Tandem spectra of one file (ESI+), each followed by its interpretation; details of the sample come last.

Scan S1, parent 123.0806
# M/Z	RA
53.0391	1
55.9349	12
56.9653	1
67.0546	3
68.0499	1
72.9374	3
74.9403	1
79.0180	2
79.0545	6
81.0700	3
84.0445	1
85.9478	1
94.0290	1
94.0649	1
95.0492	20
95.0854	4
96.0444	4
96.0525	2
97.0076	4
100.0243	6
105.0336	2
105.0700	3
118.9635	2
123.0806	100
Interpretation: Likely formula C8H10O ([M+H]+, ion C8H11O+). Elutes at 3 s.
Assigned peaks: 53.0391 C4H5+ (C4H6O lost) | 67.0546 C5H7+ (C3H4O lost) | 79.0180 C5H3O+ (C3H8 lost) | 79.0545 C6H7+ (C2H4O lost) | 81.0700 C6H9+ (C2H2O lost) | 95.0492 C6H7O+ (C2H4 lost) | 95.0854 C7H11+ (CO lost) | 105.0700 C8H9+ (H2O lost) | 123.0806 C8H11O+ precursor
Candidates for C8H10O [M+H]+, with the chance of each: 0.12 4-Ethylphenol, CCc1ccc(O)cc1 | 0.07 2-Ethylphenol, CCc1ccccc1O | 0.06 3-Ethylphenol, CCc1cccc(O)c1 | 0.03 2-Phenylethanol, OCCc1ccccc1 | 0.03 1-Phenylethanol, CC(O)c1ccccc1 | 0.69 none of these

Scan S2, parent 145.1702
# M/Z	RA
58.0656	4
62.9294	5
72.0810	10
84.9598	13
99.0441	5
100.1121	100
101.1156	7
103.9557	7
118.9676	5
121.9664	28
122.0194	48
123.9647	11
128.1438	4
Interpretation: Likely formula C8H20N2 ([M+H]+, ion C8H21N2+). Elutes at 5 s.
Assigned peaks: 58.0656 C3H8N+ (C5H13N lost) | 72.0810 C4H10N+ (C4H11N lost) | 100.1121 C6H14N+ (C2H7N lost) | 128.1438 C8H18N+ (NH3 lost)

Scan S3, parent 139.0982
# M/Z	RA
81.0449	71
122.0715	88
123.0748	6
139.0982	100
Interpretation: The ion is C6H11N4+. Elutes at 13 s.
Assigned peaks: 81.0449 C4H5N2+ (C2H6N2 lost) | 122.0715 C6H8N3+ (NH3 lost) | 139.0982 C6H11N4+ precursor

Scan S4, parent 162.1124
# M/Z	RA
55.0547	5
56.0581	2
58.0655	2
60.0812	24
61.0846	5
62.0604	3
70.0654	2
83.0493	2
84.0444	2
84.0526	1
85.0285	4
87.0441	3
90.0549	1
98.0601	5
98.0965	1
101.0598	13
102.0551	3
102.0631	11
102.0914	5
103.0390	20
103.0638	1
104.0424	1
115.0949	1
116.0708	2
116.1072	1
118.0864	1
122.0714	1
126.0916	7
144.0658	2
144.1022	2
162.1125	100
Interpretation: The ion is C7H16NO3+. Elutes at 14 s.
Assigned peaks: 55.0547 C4H7+ | 58.0655 C3H8N+ | 60.0812 C3H10N+ | 62.0604 C2H8NO+ | 70.0654 C4H8N+ (C3H8O3 lost) | 83.0493 C5H7O+ (C2H9NO2 lost) | 84.0444 C4H6NO+ (C3H10O2 lost) | 85.0285 C4H5O2+ (C3H11NO lost) | 87.0441 C4H7O2+ (C3H9NO lost) | 90.0549 C3H8NO2+ (C4H8O lost) | 98.0601 C5H8NO+ (C2H8O2 lost) | 98.0965 C6H12N+ (CH2O2 + H2O lost) | 101.0598 C5H9O2+ (C2H7NO lost) | 102.0551 C4H8NO2+ (C3H8O lost) | 102.0914 C5H12NO+ (C2H4O2 lost) | 103.0390 C4H7O3+ (C3H9N lost) | 116.0708 C5H10NO2+ (C2H6O lost) | 116.1072 C6H14NO+ (CH2O2 lost) | 118.0864 C5H12NO2+ (C2H4O lost) | 126.0916 C7H12NO+ (2 H2O lost) | 144.1022 C7H14NO2+ (H2O lost) | 162.1125 C7H16NO3+ precursor

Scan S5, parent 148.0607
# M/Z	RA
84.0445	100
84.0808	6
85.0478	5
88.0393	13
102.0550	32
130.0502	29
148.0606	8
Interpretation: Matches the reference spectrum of glutamic acid. Formula C5H9NO4, ion [M+H]+, structure NC(CCC(=O)O)C(=O)O. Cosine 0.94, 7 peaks. Elutes at 16 s.
Assigned peaks: 84.0445 C4H6NO+ (CH2O2 + H2O lost) | 102.0550 C4H8NO2+ (CH2O2 lost) | 130.0502 C5H8NO3+ (H2O lost) | 148.0606 C5H10NO4+ precursor

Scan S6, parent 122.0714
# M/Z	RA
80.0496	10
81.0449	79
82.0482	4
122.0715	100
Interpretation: The ion is C6H8N3+. May be an in-source fragment of S3. Elutes at 16 s.
Assigned peaks: 80.0496 C5H6N+ (CH2N2 lost) | 81.0449 C4H5N2+ (C2H3N lost) | 122.0715 C6H8N3+ precursor

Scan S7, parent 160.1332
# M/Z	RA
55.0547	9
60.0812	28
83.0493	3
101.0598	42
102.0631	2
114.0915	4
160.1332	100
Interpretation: The ion is C8H18NO2+. Elutes at 16 s.
Assigned peaks: 55.0547 C4H7+ | 60.0812 C3H10N+ | 83.0493 C5H7O+ (C3H11NO lost) | 101.0598 C5H9O2+ (C3H9N lost) | 114.0915 C6H12NO+ (C2H6O lost) | 160.1332 C8H18NO2+ precursor

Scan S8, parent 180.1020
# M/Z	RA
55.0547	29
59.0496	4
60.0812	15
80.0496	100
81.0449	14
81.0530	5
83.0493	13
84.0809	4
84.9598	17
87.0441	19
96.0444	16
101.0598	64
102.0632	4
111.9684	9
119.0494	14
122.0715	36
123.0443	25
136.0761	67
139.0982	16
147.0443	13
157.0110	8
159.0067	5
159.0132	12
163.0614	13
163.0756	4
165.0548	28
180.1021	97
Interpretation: The ion is C10H14NO2+. Elutes at 18 s.
Assigned peaks: 55.0547 C4H7+ | 59.0496 C3H7O+ | 60.0812 C3H10N+ | 80.0496 C5H6N+ | 83.0493 C5H7O+ (C5H7NO lost) | 84.0809 C5H10N+ (C5H4O2 lost) | 87.0441 C4H7O2+ (C6H7N lost) | 96.0444 C5H6NO+ (C5H8O lost) | 101.0598 C5H9O2+ (C5H5N lost) | 119.0494 C8H7O+ (C2H7NO lost) | 123.0443 C7H7O2+ (C3H7N lost) | 136.0761 C8H10NO+ (C2H4O lost) | 163.0756 C10H11O2+ (NH3 lost) | 180.1021 C10H14NO2+ precursor
Candidates for C10H14NO2 [M]+, with the chance of each: 0.26 carboxybutylpyridinium, O=C(O)CCCC[n+]1ccccc1 | 0.74 none of these

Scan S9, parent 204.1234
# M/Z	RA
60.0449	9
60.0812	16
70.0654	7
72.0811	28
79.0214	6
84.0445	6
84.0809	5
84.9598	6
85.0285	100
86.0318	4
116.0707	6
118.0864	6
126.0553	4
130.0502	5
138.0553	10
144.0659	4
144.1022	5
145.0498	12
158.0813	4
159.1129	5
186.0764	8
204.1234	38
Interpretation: The ion is C9H18NO4+. Elutes at 18 s.
Assigned peaks: 60.0449 C2H6NO+ | 60.0812 C3H10N+ | 70.0654 C4H8N+ | 72.0811 C4H10N+ | 84.0445 C4H6NO+ | 84.0809 C5H10N+ | 85.0285 C4H5O2+ | 116.0707 C5H10NO2+ (C4H8O2 lost) | 118.0864 C5H12NO2+ (C4H6O2 lost) | 126.0553 C6H8NO2+ (C3H10O2 lost) | 130.0502 C5H8NO3+ (C4H10O lost) | 138.0553 C7H8NO2+ (C2H10O2 lost) | 144.0659 C6H10NO3+ (C3H8O lost) | 144.1022 C7H14NO2+ (C2H4O2 lost) | 145.0498 C6H9O4+ (C3H9N lost) | 158.0813 C7H12NO3+ (C2H6O lost) | 204.1234 C9H18NO4+ precursor
Candidates for C9H18NO4 [M+H]+, with the chance of each: 0.30 Acetylcarnitine, CC(=O)OC(CC(=O)O)C[N+](C)(C)C | 0.70 none of these

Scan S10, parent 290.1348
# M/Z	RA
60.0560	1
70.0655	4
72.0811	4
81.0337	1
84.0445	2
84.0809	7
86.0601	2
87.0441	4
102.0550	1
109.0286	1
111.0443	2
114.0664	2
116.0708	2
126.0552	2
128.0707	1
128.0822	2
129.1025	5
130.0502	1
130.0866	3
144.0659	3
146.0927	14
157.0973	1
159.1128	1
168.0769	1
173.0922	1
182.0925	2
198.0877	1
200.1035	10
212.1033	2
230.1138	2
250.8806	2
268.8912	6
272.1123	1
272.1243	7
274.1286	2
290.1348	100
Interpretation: Likely formula C11H19N3O6 ([M+H]+, ion C11H20N3O6+). Elutes at 18 s.
Assigned peaks: 70.0655 C4H8N+ | 72.0811 C4H10N+ | 81.0337 C5H5O+ | 84.0445 C4H6NO+ | 84.0809 C5H10N+ | 86.0601 C4H8NO+ | 87.0441 C4H7O2+ | 102.0550 C4H8NO2+ | 109.0286 C6H5O2+ | 111.0443 C6H7O2+ | 114.0664 C4H8N3O+ | 116.0708 C5H10NO2+ | 126.0552 C6H8NO2+ | 128.0707 C6H10NO2+ | 128.0822 C5H10N3O+ | 129.1025 C6H13N2O+ | 130.0502 C5H8NO3+ | 130.0866 C6H12NO2+ | 144.0659 C6H10NO3+ | 146.0927 C5H12N3O2+ | 157.0973 C7H13N2O2+ | 159.1128 C7H15N2O2+ | 168.0769 C7H10N3O2+ | 173.0922 C7H13N2O3+ | 182.0925 C8H12N3O2+ | 198.0877 C8H12N3O3+ (C3H8O3 lost) | 200.1035 C8H14N3O3+ (C3H6O3 lost) | 212.1033 C9H14N3O3+ (C2H6O3 lost) | 230.1138 C9H16N3O4+ (C2H4O2 lost) | 272.1243 C11H18N3O5+ (H2O lost) | 290.1348 C11H20N3O6+ precursor

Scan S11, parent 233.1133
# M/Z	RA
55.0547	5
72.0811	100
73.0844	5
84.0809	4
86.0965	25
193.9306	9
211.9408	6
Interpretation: Likely formula C9H16N2O5 ([M+H]+, ion C9H17N2O5+). Likely class: Carboxylic acids and derivatives. Elutes at 18 s.
Assigned peaks: 55.0547 C4H7+ | 72.0811 C4H10N+ | 84.0809 C5H10N+ | 86.0965 C5H12N+

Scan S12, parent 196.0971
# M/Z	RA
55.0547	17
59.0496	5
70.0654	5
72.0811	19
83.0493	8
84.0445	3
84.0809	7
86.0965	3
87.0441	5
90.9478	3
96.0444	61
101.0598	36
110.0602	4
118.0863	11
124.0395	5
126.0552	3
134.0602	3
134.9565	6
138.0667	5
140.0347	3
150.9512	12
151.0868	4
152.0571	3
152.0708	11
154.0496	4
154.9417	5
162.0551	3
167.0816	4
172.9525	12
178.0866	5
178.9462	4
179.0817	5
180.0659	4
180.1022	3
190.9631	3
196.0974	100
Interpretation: The ion is C10H14NO3+. Elutes at 18 s.
Assigned peaks: 55.0547 C4H7+ | 59.0496 C3H7O+ | 70.0654 C4H8N+ | 72.0811 C4H10N+ | 83.0493 C5H7O+ | 84.0445 C4H6NO+ | 84.0809 C5H10N+ | 87.0441 C4H7O2+ | 96.0444 C5H6NO+ | 101.0598 C5H9O2+ (C5H5NO lost) | 110.0602 C6H8NO+ (C4H6O2 lost) | 124.0395 C6H6NO2+ (C4H8O lost) | 126.0552 C6H8NO2+ (C4H6O lost) | 134.0602 C8H8NO+ (C2H6O2 lost) | 140.0347 C6H6NO3+ (C4H8 lost) | 152.0708 C8H10NO2+ (C2H4O lost) | 154.0496 C7H8NO3+ (C3H6 lost) | 162.0551 C9H8NO2+ (CH6O lost) | 178.0866 C10H12NO2+ (H2O lost) | 180.0659 C9H10NO3+ (CH4 lost) | 196.0974 C10H14NO3+ precursor

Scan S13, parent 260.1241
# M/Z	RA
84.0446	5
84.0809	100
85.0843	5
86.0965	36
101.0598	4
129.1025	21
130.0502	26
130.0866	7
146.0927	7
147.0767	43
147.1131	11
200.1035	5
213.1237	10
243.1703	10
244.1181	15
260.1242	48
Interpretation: Likely formula C10H17N3O5 ([M+H]+, ion C10H18N3O5+). Elutes at 19 s.
Assigned peaks: 84.0446 C4H6NO+ | 84.0809 C5H10N+ | 86.0965 C5H12N+ | 101.0598 C5H9O2+ | 129.1025 C6H13N2O+ | 130.0502 C5H8NO3+ | 130.0866 C6H12NO2+ | 146.0927 C5H12N3O2+ | 147.0767 C5H11N2O3+ | 147.1131 C6H15N2O2+ | 200.1035 C8H14N3O3+ (C2H4O2 lost) | 260.1242 C10H18N3O5+ precursor

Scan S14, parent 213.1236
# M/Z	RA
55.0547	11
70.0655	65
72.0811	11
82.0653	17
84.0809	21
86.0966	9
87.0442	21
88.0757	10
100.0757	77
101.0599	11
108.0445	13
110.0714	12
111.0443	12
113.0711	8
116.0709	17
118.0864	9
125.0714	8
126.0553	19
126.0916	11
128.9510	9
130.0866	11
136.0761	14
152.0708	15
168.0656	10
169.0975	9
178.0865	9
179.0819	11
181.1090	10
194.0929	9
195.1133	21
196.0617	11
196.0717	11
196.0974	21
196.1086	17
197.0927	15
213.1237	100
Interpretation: Likely formula C10H16N2O3 ([M+H]+, ion C10H17N2O3+). Elutes at 19 s.
Assigned peaks: 55.0547 C4H7+ | 70.0655 C4H8N+ | 72.0811 C4H10N+ | 82.0653 C5H8N+ | 84.0809 C5H10N+ | 86.0966 C5H12N+ | 87.0442 C4H7O2+ | 88.0757 C4H10NO+ | 100.0757 C5H10NO+ | 101.0599 C5H9O2+ | 108.0445 C6H6NO+ | 111.0443 C6H7O2+ | 113.0711 C5H9N2O+ | 116.0709 C5H10NO2+ (C5H7NO lost) | 118.0864 C5H12NO2+ (C5H5NO lost) | 125.0714 C6H9N2O+ (C4H8O2 lost) | 126.0553 C6H8NO2+ (C4H9NO lost) | 126.0916 C7H12NO+ (C3H5NO2 lost) | 130.0866 C6H12NO2+ (C4H5NO lost) | 136.0761 C8H10NO+ (C2H7NO2 lost) | 152.0708 C8H10NO2+ (C2H7NO lost) | 168.0656 C8H10NO3+ (C2H7N lost) | 169.0975 C8H13N2O2+ (C2H4O lost) | 178.0865 C10H12NO2+ (H2O + NH3 lost) | 179.0819 C9H11N2O2+ (CH6O lost) | 195.1133 C10H15N2O2+ (H2O lost) | 196.0974 C10H14NO3+ (NH3 lost) | 197.0927 C9H13N2O3+ (CH4 lost) | 213.1237 C10H17N2O3+ precursor
Candidates for C10H16N2O3 [M+H]+, with the chance of each: 0.28 Pro-Pro, O=C(O)C1CCCN1C(=O)C1CCCN1 | 0.09 2-(5-aminopentanoylamino)pent-4-ynoic acid, C#CCC(NC(=O)CCCCN)C(=O)O | 0.03 5-amino-2-(pent-4-ynoylamino)pentanoic acid, C#CCCC(=O)NC(CCCN)C(=O)O | 0.60 none of these

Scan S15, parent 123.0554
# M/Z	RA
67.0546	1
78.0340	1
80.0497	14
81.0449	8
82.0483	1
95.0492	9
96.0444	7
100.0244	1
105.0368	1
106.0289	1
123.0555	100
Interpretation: [M+H]+ of C6H6N2O: Nicotinamide, NC(=O)c1cccnc1. Elutes at 20 s.
Assigned peaks: 67.0546 C5H7+ (CN2O lost) | 78.0340 C5H4N+ (CH3NO lost) | 80.0497 C5H6N+ (HNCO lost) | 81.0449 C4H5N2+ (C2H2O lost) | 96.0444 C5H6NO+ (HCN lost) | 106.0289 C6H4NO+ (NH3 lost) | 123.0555 C6H7N2O+ precursor
Candidates for C6H6N2O [M+H]+, with the chance of each: 0.91 Nicotinamide, NC(=O)c1cccnc1 | 0.09 none of these

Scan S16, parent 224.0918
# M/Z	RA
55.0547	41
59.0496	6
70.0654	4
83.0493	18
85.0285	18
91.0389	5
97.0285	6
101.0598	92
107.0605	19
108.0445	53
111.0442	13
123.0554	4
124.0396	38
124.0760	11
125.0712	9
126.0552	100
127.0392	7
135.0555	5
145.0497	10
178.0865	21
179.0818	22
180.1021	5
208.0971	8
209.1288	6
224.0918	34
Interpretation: The ion is C11H14NO4+. Elutes at 20 s.
Assigned peaks: 55.0547 C4H7+ | 59.0496 C3H7O+ | 70.0654 C4H8N+ | 83.0493 C5H7O+ | 85.0285 C4H5O2+ | 91.0389 C3H7O3+ | 97.0285 C5H5O2+ | 101.0598 C5H9O2+ | 108.0445 C6H6NO+ | 111.0442 C6H7O2+ | 124.0396 C6H6NO2+ | 124.0760 C7H10NO+ | 126.0552 C6H8NO2+ (C5H6O2 lost) | 127.0392 C6H7O3+ (C5H7NO lost) | 145.0497 C6H9O4+ (C5H5N lost) | 178.0865 C10H12NO2+ (CH2O2 lost) | 180.1021 C10H14NO2+ (CO2 lost) | 224.0918 C11H14NO4+ precursor

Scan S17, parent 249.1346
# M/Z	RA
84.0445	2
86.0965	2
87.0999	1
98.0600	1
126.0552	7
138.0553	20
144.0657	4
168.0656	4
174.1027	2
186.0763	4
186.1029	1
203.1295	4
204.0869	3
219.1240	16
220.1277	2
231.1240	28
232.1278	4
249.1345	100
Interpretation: Likely formula C12H16N4O2 ([M+H]+, ion C12H17N4O2+). Elutes at 21 s.
Assigned peaks: 84.0445 C4H6NO+ | 86.0965 C5H12N+ | 98.0600 C5H8NO+ | 126.0552 C6H8NO2+ | 138.0553 C7H8NO2+ | 174.1027 C10H12N3+ (C2H5NO2 lost) | 186.1029 C11H12N3+ (CH5NO2 lost) | 203.1295 C11H15N4+ (CH2O2 lost) | 219.1240 C11H15N4O+ (CH2O lost) | 231.1240 C12H15N4O+ (H2O lost) | 249.1345 C12H17N4O2+ precursor

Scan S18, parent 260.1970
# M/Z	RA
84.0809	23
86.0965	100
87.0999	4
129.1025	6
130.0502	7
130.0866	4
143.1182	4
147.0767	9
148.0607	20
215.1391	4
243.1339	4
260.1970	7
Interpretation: Likely formula C12H25N3O3 ([M+H]+, ion C12H26N3O3+). Elutes at 22 s.
Assigned peaks: 84.0809 C5H10N+ | 86.0965 C5H12N+ | 129.1025 C6H13N2O+ | 130.0502 C5H8NO3+ | 130.0866 C6H12NO2+ | 143.1182 C7H15N2O+ | 147.0767 C5H11N2O3+ | 215.1391 C10H19N2O3+ (C2H7N lost) | 260.1970 C12H26N3O3+ precursor
Candidates for C12H25N3O3 [M+H]+, with the chance of each: 0.17 isoleucyl-lysine, CCC(C)C(N)C(=O)NC(CCCCN)C(=O)O | 0.10 leucyllysine, CC(C)CC(N)C(=O)NC(CCCCN)C(=O)O | 0.04 H-Lys-Leu-OH, CC(C)CC(NC(=O)C(N)CCCCN)C(=O)O | 0.04 Lysyl-Isoleucine, CCC(C)C(NC(=O)C(N)CCCCN)C(=O)O | 0.65 none of these
